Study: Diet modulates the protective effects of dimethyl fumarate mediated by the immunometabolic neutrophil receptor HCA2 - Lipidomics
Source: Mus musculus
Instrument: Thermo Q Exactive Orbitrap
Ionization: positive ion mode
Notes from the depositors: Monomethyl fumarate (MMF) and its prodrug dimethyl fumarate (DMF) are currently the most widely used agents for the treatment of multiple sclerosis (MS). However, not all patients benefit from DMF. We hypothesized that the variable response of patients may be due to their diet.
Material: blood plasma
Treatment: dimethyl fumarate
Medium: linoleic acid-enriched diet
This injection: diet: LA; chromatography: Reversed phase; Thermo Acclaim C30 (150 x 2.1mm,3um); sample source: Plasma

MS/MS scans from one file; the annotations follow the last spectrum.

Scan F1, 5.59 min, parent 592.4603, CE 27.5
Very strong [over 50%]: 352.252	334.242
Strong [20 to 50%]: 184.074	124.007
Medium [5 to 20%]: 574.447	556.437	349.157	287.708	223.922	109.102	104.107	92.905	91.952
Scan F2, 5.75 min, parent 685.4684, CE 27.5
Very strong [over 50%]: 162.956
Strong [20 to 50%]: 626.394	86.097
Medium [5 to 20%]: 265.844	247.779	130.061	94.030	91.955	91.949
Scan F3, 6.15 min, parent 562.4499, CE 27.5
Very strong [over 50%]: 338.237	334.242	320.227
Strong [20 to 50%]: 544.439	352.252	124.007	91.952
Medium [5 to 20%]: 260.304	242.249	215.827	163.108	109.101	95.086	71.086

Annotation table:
F1 (592.4603): Likely formula C32H65NO6S ([M+H]+, ion C32H66NO6S+). Class: Fatty Acyls. (p = 0.91).
Peak assignments: 574.447 C32H64NO5S+ (loss of H2O) | 556.437 C32H62NO4S+ (loss of 2 H2O) | 352.252 C17H38NO4S+ | 334.242 C17H36NO3S+ | 124.007 C2H6NO3S+ | 109.102 C8H13+ | 104.107 C5H14NO+
Structure candidates for C32H65NO6S [M+H]+, most likely first: 23% CC(C)CCCCCCCCCCCC(O)C(CS(=O)(=O)O)NC(=O)C(O)CCCCCCCCCCC(C)C | 3% CCCCCCCCCCCCCCC(O)C(CS(=O)(=O)O)NC(=O)C(O)CCCCCCCCCCCCC | 74% other
F2 (685.4684): [M+K]+ of SM 30:1;O2, C35H71N2O6P. Another ion of the same compound would help confirm this.
Peak assignments: 626.394 C32H62KNO6P+ (loss of C3H9N) | 162.956 C2H5KO4P+ | 94.030 C5H4NO+ | 86.097 C5H12N+
F3 (562.4499): Likely formula C31H63NO5S ([M+H]+, ion C31H64NO5S+). Class: Fatty Acyls. (p = 0.97).
Peak assignments: 544.439 C31H62NO4S+ (loss of H2O) | 352.252 C17H38NO4S+ | 338.237 C16H36NO4S+ | 334.242 C17H36NO3S+ | 320.227 C16H34NO3S+ | 242.249 C15H32NO+ | 124.007 C2H6NO3S+ | 109.101 C8H13+ | 95.086 C7H11+ | 71.086 C5H11+
Structure candidates for C31H63NO5S [M+H]+, most likely first: 25% 3-hydroxy-2-(tetradecanoylamino)heptadecane-1-sulfonic acid, CCCCCCCCCCCCCCC(O)C(CS(=O)(=O)O)NC(=O)CCCCCCCCCCCCC | 16% 3-hydroxy-2-(pentadecanoylamino)hexadecane-1-sulfonic acid, CCCCCCCCCCCCCCC(=O)NC(CS(=O)(=O)O)C(O)CCCCCCCCCCCCC | 59% other
